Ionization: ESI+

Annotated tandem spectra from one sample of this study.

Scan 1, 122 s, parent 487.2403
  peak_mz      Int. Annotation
  70.0655       912  C4H8N+
  72.0811       181 C4H10N+
  84.0448        83 C4H6NO+
  84.0809        53 C5H10N+
  86.0966       323 C5H12N+
 129.1022        65 C6H13N2O+
 140.0679        55
 213.0871        55 C9H13N2O4+
 228.1342        50 C10H18N3O3+
 229.1550       999 C11H21N2O3+
 241.9554        57
 252.2111        46
 285.1131        53
 423.6823        53
Interpretation: Ion C21H35N4O9+, likely [M+H]+ of C21H34N4O9; structure open.
Possible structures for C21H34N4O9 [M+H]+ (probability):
- CCC(C)C(NC(=O)C1CCCN1C(=O)C(CCC(=O)O)NC(=O)C(N)CCC(=O)O)C(=O)O (in silico) (0.06)
- CC(C)CC(NC(=O)C1CCCN1C(=O)C(CCC(=O)O)NC(=O)C(N)CCC(=O)O)C(=O)O (in silico) (0.05)
- something else (0.89)

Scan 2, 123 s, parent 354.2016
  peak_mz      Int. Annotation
  70.0657       206  C4H8N+
  72.0812        81 C4H10N+
  84.0447        42 C4H6NO+
  84.0810       210 C5H10N+
  86.0965       216 C5H12N+
 120.0815        61 C8H10N+
 129.1024        49 C6H13N2O+
 197.0901       217 C7H14N2NaO3+
 241.1162       287 C9H18N2NaO4+
 241.1560        48 C12H21N2O3+
 310.1738       365 C13H25N3NaO4+ (loss of C2H4O)
 321.9545        46
 336.1540        44
 354.2015       999 precursor
Interpretation: Ion C15H29N3NaO5+, likely [M+Na]+ of C15H29N3O5; structure open.

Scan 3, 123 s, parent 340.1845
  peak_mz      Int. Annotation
  70.0656       158  C4H8N+
  72.0812       141 C4H10N+
  84.0809       201 C5H10N+
  86.0966       234 C5H12N+
 110.0714        85 C5H8N3+
 120.0807       164 C8H10N+
 128.0327        79 C3H7NNaO3+
 148.1839        49
 154.0857        52 C8H12NO2+
 164.0707       203 C9H10NO2+
 182.0812        77 C9H12NO3+
 227.1007       400 C8H16N2NaO4+
 241.1157        60 C9H18N2NaO4+ (loss of C5H9NO)
 340.1850       999 precursor
Interpretation: Ion C14H27N3NaO5+, likely [M+Na]+ of C14H27N3O5; structure open.

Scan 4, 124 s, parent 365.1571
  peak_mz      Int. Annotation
  70.0655       170  C4H8N+
  72.0811        39
  84.0811        32
  86.0967        65 C5H12N+
 132.0445        82 C8H6NO+
 244.1083        79 C13H14N3O2+
 330.1196       538 C15H16N5O4+ (loss of H2O + NH3)
 331.1233        61
 348.1308       999 C15H18N5O5+ (loss of NH3)
 349.1338       101
Interpretation: Composition C15H21N6O5+; not identified further.

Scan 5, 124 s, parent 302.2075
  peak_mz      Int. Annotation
  70.0655        46  C4H8N+
  72.0812       744 C4H10N+
  84.0809        52 C5H10N+
  86.0967       240 C5H12N+
 132.1021       109 C6H14NO2+
 143.1181       999 C7H15N2O+
 144.1212        39
 157.1339        59
 171.1131       336
Interpretation: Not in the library, but it fragments like H-Leu-Ile-OH (CCC(C)C(NC(=O)C(N)CC(C)C)C(=O)O) offset by +57.0215 = +C2H3NO. So [M+H]+ of C14H27N3O4. Treat the relationship as a lead only.

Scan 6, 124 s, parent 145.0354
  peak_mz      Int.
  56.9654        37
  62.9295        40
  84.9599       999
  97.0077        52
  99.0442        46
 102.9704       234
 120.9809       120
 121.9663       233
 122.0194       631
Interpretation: Not annotated.

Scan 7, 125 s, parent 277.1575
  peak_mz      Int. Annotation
  57.9280        30
  70.0655       521  C4H8N+
  72.0813        80 C4H10N+
  84.0811        71 C5H10N+
  84.1134        31
  86.0968        74 C5H12N+
  91.0544        33
 110.0721        33
 118.0687       999 C5H12NS+
 120.0811       134 C8H10N+
 186.0922        56
 231.1485        65
 277.1553       304 precursor
Interpretation: Ion C12H25N2O3S+, likely [M+H]+ of C12H24N2O3S; structure open. Class: Carboxylic acids and derivatives.

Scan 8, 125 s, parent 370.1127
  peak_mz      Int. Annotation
  70.0655       155  C4H8N+
  72.0811       100 C4H10N+
  84.0810       120 C5H10N+
  86.0965       133 C5H12N+
 110.0717        29 C5H8N3+
 120.0808        35 C8H10N+
 129.1025        33 C6H13N2O+
 136.0757        97 C8H10NO+
 164.0707       185 C9H10NO2+
 165.0748        31
 182.0813       156 C9H12NO3+
 215.1395        55
 251.8225        27
 370.1126       999 precursor
Interpretation: Composition C15H17N5NaO5+; not identified further. This ion alone may not settle the call.

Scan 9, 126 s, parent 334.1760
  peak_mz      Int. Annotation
  70.0655       999  C4H8N+
  72.0811       145 C4H10N+
  84.0811       184 C5H10N+
  86.0966       273 C5H12N+
 120.0806       185 C8H10N+
 129.1024       300 C6H13N2O+
 141.1026       347 C7H13N2O+
 157.0975       106 C7H13N2O2+
 169.0979       222 C8H13N2O2+
 173.1286       107 C8H17N2O2+
 174.1316       132
 187.1077       280 C8H15N2O3+
 188.0711       105 C11H10NO2+
 334.1754       138 precursor
Interpretation: Tentative composition C17H24N3O4+.

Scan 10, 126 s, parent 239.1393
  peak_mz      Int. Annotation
  69.0703        36
  84.0810        41 C5H10N+
  86.0964        34
  89.0598       392
 107.0605        54 C6H7N2+
 120.0811        38
 133.0861       131
 175.1234       467 C11H15N2+ (loss of CH2O2 + H2O)
 194.0266        37
 207.1130       526 C11H15N2O2+ (loss of CH4O)
 221.1290       999 C12H17N2O2+ (loss of H2O)
 239.1394       615 precursor
Interpretation: Ion C12H19N2O3+, likely [M+H]+ of C12H18N2O3; structure open. Class: Carboxylic acids and derivatives.

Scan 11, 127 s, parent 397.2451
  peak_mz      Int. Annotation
  70.0655       891  C4H8N+
  72.0811        35
  74.0603        32
  84.0812       117 C5H10N+
  86.0965       222 C5H12N+
 114.0664        41 C4H8N3O+
 129.1022        41 C6H13N2O+
 136.0759        37
 141.1022       197 C7H13N2O+
 169.0977       106 C8H13N2O2+
 215.1392        36
 229.1550       999 C11H21N2O3+
 230.1586        34
Interpretation: Ion C19H33N4O5+, likely [M+H]+ of C19H32N4O5; structure open. Class: Polypeptides.
Possible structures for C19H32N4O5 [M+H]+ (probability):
- CCC(C)C(NC(=O)C1CCCN1C(=O)C(C)NC(=O)C1CCCN1)C(=O)O (in silico) (0.09)
- CC(C)CC(NC(=O)C1CCCN1C(=O)C(C)NC(=O)C1CCCN1)C(=O)O (in silico) (0.03)
- something else (0.88)

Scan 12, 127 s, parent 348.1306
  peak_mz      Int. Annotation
  70.0654        95  C4H8N+
  72.0809       201 C4H10N+
  84.0809       139 C5H10N+
  86.0965       169 C5H12N+
 110.0712        49 C5H8N3+
 132.0446       223 C8H6NO+
 143.1178       190
 171.1132       143
 211.0859        53 C13H11N2O+
 244.1086       146 C13H14N3O2+
 301.1180        80 C14H15N5O3+•
 329.1137       121 C15H15N5O4+•
 330.1189       494 C15H16N5O4+ (loss of H2O)
 348.1304       999 precursor
Interpretation: Composition C15H18N5O5+; not identified further. This ion alone may not settle the call.

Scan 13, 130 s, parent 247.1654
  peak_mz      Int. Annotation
  74.0603       562 C3H8NO+
  84.0447        82 C4H6NO+
  84.0809        75 C5H10N+
  86.0966       663 C5H12N+
  87.0998        38
 146.1177       999 C7H16NO2+
 169.1338        33 C9H17N2O+ (loss of C2H6O3)
 187.1445       232 C9H19N2O2+ (loss of C2H4O2)
 224.9285        78
 247.1662        87 precursor
Interpretation: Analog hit: Thr-Ile | CCC(C)C(NC(=O)C(N)C(C)O)C(=O)O | [M+H]+ | delta +14.0157 | +CH2. That gives C11H22N2O4 ([M+H]+). Suggests one more CH2 (methylated form or homolog). Treat the relationship as a lead only.

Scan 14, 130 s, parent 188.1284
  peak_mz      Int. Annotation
  69.0703        43   C5H9+
  82.0654        52  C5H8N+
  93.0700        43 C7H9+ (loss of C2H9NO3)
  95.0856        72 C7H11+ (loss of C2H7NO3)
  96.0445        40
  96.0809        43 C6H10N+ (loss of C3H8O3)
  97.0648        44 C6H9O+ (loss of C3H9NO2)
 110.0602        85 C6H8NO+ (loss of C3H10O2)
 110.0966       428 C7H12N+ (loss of C2H6O3)
 138.0915       999 C8H12NO+ (loss of CH6O2)
 139.0949        40
 140.1072       127 C8H14NO+ (loss of CH4O2)
 156.1022       378 C8H14NO2+ (loss of CH4O)
 170.1178       468 C9H16NO2+ (loss of H2O)
Interpretation: Level 3: related to the [M+H]+ ion of prima-1, O=C1C2CCN(CC2)C1(CO)CO, with +H2 (+2.0157 Da). That gives C9H17NO3 ([M+H]+). Treat the relationship as a lead only.

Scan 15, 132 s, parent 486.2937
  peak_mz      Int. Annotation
  70.0655       999  C4H8N+
  72.0810       147 C4H10N+
  84.0811        38
  86.0966       417 C5H12N+
 110.0714        36
 136.0755        85 C8H10NO+
 143.1180       129 C7H15N2O+
 157.0974        38
 171.1134        43 C8H15N2O2+
 183.1494       760 C10H19N2O+
 211.1443       474 C11H19N2O2+
 219.1347        88 C9H19N2O4+
 298.1763        78 C14H24N3O4+
 316.1869       516 C14H26N3O5+
Interpretation: Ion C22H40N5O7+, likely [M+H]+ of C22H39N5O7; structure open. Class: Polypeptides.

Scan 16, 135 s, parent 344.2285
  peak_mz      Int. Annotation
  70.0654       280
  72.0811       535
  84.0446       109
  84.0810       221
  86.0966       537
  89.0599       999 C4H9O2+
 101.0713        49
 129.1024       160
 130.0864        62
 133.0860       663 C6H13O3+
 177.1130       201 C8H17O4+
 214.1188        65
 308.0438        65
 327.2023       285 C14H31O8+ (loss of NH3)
Interpretation: Composition C14H34NO8+; not identified further. Class: Organooxygen compounds.

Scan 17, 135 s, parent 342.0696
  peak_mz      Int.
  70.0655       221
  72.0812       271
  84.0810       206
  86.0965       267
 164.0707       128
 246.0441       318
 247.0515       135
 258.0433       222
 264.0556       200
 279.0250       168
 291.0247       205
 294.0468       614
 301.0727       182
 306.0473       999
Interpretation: No confident match or formula.

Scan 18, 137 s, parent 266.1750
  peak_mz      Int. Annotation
  56.9652        17
  72.0811        18 C4H10N+
  84.0808        53 C5H10N+
  86.0964        60 C5H12N+
 107.0857        19  C8H11+
 109.0649        14  C7H9O+
 110.0712        22
 120.0810        47 C8H10N+
 122.0714       109
 163.0391        22
 204.1385       114 C13H18NO+ (loss of C2H6O2)
 222.1500        20 C13H20NO2+ (loss of C2H4O)
 224.1288        19 C12H18NO3+ (loss of C3H6)
 266.1750       999 precursor
Interpretation: Composition C15H24NO3+; not identified further.

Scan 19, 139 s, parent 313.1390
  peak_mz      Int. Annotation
  70.0656       192  C4H8N+
  72.0813       167 C4H10N+
  84.0809       147 C5H10N+
  86.0967       339 C5H12N+
 110.0715       145
 164.1074       199 C10H14NO+
 208.0971       569 C11H14NO3+
 210.1128       315 C11H16NO3+
 235.1076       250 C12H15N2O3+ (loss of C2H6O3)
 236.0921       999 C12H14NO4+ (loss of C2H7NO2)
 250.1075       254 C13H16NO4+ (loss of CH5NO2)
 253.1185       547 C12H17N2O4+ (loss of C2H4O2)
 260.0917       415 C14H14NO4+ (loss of 2 H2O + NH3)
 278.1024       759 C14H16NO5+ (loss of H2O + NH3)
Interpretation: Tentative composition C14H21N2O6+.

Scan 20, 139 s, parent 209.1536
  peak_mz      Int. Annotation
  67.0548       176   C5H7+
  81.0701       999   C6H9+
  84.9598       310
  93.0698       552   C7H9+
  95.0856       795  C7H11+
 107.0855       336  C8H11+
 109.1013       495  C8H13+
 131.0854        63 C10H11+ (loss of C3H10O2)
 149.0601       245
 149.1326       675 C11H17+ (loss of C2H4O2)
 163.1483       153 C12H19+ (loss of CH2O2)
 173.1330       170 C13H17+ (loss of 2 H2O)
 191.1433       255 C13H19O+ (loss of H2O)
 209.1534        89 precursor
Interpretation: Composition C13H21O2+; not identified further.
